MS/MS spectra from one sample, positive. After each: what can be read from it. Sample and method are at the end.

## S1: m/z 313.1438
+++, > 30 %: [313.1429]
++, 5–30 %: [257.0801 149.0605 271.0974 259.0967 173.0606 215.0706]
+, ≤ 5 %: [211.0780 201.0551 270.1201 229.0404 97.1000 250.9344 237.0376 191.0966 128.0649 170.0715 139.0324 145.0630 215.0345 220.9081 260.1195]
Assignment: Ion C19H21O4+, likely [M+H]+ of C19H20O4; structure open. Eluted at 7.6 min.
Peak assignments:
- 97.1000 = C7H13+
- 145.0630 = C10H9O+
- 149.0605 = C9H9O2+
- 173.0606 = C11H9O2+
- 201.0551 = C12H9O3+
- 215.0345 = C12H7O4+ (C7H14 lost)
- 215.0706 = C13H11O3+ (C6H10O lost)
- 257.0801 = C15H13O4+ (C4H8 lost)
- 259.0967 = C15H15O4+ (C4H6 lost)
- 271.0974 = C16H15O4+ (C3H6 lost)
- 313.1429 = precursor

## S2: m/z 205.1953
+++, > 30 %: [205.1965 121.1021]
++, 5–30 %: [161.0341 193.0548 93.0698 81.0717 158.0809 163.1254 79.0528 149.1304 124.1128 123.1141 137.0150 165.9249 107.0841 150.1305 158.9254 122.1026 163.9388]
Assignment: Composition C15H25+; not identified further. Eluted at 7.9 min.
Peak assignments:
- 79.0528 = C6H7+
- 93.0698 = C7H9+
- 107.0841 = C8H11+ (C7H14 lost)
- 121.1021 = C9H13+ (C6H12 lost)
- 205.1965 = precursor

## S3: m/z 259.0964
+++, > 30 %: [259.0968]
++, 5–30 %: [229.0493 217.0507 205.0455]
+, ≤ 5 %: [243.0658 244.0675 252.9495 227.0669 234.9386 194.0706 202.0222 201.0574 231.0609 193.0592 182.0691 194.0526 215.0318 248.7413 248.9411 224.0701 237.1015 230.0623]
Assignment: Composition C15H15O4+; not identified further. Eluted at 7.6 min.
Peak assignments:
- 215.0318 = C12H7O4+ (C3H8 lost)
- 217.0507 = C12H9O4+ (C3H6 lost)
- 229.0493 = C13H9O4+ (C2H6 lost)
- 243.0658 = C14H11O4+ (CH4 lost)
- 259.0968 = precursor

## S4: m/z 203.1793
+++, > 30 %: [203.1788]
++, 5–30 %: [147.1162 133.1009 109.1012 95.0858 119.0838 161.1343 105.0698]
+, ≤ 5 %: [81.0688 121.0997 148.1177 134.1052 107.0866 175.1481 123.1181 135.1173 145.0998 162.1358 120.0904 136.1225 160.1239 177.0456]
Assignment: Composition C15H23+; not identified further. Eluted at 8.0 min.
Peak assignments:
- 81.0688 = C6H9+
- 95.0858 = C7H11+
- 105.0698 = C8H9+ (C7H14 lost)
- 107.0866 = C8H11+ (C7H12 lost)
- 109.1012 = C8H13+ (C7H10 lost)
- 121.0997 = C9H13+ (C6H10 lost)
- 133.1009 = C10H13+ (C5H10 lost)
- 135.1173 = C10H15+ (C5H8 lost)
- 145.0998 = C11H13+ (C4H10 lost)
- 147.1162 = C11H15+ (C4H8 lost)
- 175.1481 = C13H19+ (C2H4 lost)
- 203.1788 = precursor

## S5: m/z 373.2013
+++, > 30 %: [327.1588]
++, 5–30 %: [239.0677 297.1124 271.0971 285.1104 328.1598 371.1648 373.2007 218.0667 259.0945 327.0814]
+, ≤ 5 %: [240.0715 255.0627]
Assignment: Ion C22H29O5+, likely [M+H]+ of C22H28O5; structure open. Class: Coumarins and derivatives. Eluted at 7.6 min.
Peak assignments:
- 259.0945 = C15H15O4+
- 271.0971 = C16H15O4+
- 285.1104 = C17H17O4+ (C5H12O lost)
- 327.1588 = C20H23O4+ (C2H6O lost)
- 373.2007 = precursor

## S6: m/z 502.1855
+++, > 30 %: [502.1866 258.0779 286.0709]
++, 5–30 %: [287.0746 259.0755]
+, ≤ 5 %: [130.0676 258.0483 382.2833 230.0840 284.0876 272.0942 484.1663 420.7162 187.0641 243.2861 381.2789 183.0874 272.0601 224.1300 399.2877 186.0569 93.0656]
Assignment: Not annotated. Eluted at 7.4 min.

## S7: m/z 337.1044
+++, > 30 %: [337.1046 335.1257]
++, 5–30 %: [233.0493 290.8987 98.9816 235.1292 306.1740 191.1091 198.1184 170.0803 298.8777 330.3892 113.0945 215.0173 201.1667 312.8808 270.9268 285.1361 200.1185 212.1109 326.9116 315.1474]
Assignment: Unknown. Eluted at 7.9 min.

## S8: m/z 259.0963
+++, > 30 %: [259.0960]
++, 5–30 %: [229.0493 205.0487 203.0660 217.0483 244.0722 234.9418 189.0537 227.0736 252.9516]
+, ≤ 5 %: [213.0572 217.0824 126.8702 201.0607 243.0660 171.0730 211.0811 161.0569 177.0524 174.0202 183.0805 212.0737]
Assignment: Composition C15H15O4+; not identified further. Eluted at 7.5 min.
Peak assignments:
- 183.0805 = C13H11O+ (C2H4O3 lost)
- 189.0537 = C11H9O3+ (C4H6O lost)
- 205.0487 = C11H9O4+ (C4H6 lost)
- 217.0483 = C12H9O4+ (C3H6 lost)
- 229.0493 = C13H9O4+ (C2H6 lost)
- 243.0660 = C14H11O4+ (CH4 lost)
- 259.0960 = precursor
Candidates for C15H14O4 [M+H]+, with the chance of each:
- 5-Methoxyseselin, COc1cc2c(c3oc(=O)ccc13)C=CC(C)(C)O2 (0.07)
- 4-methoxy-8,8-dimethylpyrano[2,3-f]chromen-2-one, COc1cc(=O)oc2c3c(ccc12)OC(C)(C)C=C3 (0.04)
- Xanthoxyletin, COc1c2c(cc3oc(=O)ccc13)OC(C)(C)C=C2 (0.04)
- COc1cc2oc(=O)c3c(c2cc1O)C1CCCC31 (0.03)
- not listed (0.82)

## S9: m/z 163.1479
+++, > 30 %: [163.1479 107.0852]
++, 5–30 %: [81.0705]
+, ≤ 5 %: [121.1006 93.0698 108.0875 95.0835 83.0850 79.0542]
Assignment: Composition C12H19+; not identified further. Eluted at 8.0 min.
Peak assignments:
- 79.0542 = C6H7+ (C6H12 lost)
- 81.0705 = C6H9+ (C6H10 lost)
- 83.0850 = C6H11+ (C6H8 lost)
- 93.0698 = C7H9+ (C5H10 lost)
- 107.0852 = C8H11+ (C4H8 lost)
- 121.1006 = C9H13+ (C3H6 lost)
- 163.1479 = precursor

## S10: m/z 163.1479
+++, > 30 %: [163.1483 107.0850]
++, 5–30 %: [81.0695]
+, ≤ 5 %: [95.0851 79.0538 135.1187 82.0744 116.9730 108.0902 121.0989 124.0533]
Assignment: Composition C12H19+; not identified further. Eluted at 8.0 min.
Peak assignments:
- 79.0538 = C6H7+ (C6H12 lost)
- 81.0695 = C6H9+ (C6H10 lost)
- 95.0851 = C7H11+ (C5H8 lost)
- 107.0850 = C8H11+ (C4H8 lost)
- 163.1483 = precursor

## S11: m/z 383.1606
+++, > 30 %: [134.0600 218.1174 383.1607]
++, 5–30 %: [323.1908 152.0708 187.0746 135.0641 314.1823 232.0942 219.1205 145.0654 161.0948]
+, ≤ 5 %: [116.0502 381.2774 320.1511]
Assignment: Ion C21H23N2O5+, likely [M+H]+ of C21H22N2O5; structure open. Eluted at 7.3 min.
Peak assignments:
- 116.0502 = C8H6N+
- 134.0600 = C8H8NO+
- 145.0654 = C10H9O+
- 152.0708 = C8H10NO2+
- 161.0948 = C11H13O+
- 187.0746 = C12H11O2+
- 218.1174 = C13H16NO2+
- 383.1607 = precursor

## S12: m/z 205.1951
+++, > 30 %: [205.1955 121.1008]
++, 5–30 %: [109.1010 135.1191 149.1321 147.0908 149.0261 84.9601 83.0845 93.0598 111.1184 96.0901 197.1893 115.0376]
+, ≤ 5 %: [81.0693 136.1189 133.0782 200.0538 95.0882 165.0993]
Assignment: Composition C15H25+; not identified further. Eluted at 7.8 min.
Peak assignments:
- 81.0693 = C6H9+
- 83.0845 = C6H11+
- 109.1010 = C8H13+ (C7H12 lost)
- 121.1008 = C9H13+ (C6H12 lost)
- 149.1321 = C11H17+ (C4H8 lost)
- 205.1955 = precursor

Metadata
Organism or sample type: Citrus sinensis
MS platform: maXis 4G
Preparation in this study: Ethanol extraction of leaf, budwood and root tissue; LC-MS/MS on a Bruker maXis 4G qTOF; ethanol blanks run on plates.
Sample metadata: health: Survivor; disease rating: 1; strain: Hamlin scion; genotype: rootstock Swingle; extract: ethanol; setting: orchard grove; material: Roots
Title: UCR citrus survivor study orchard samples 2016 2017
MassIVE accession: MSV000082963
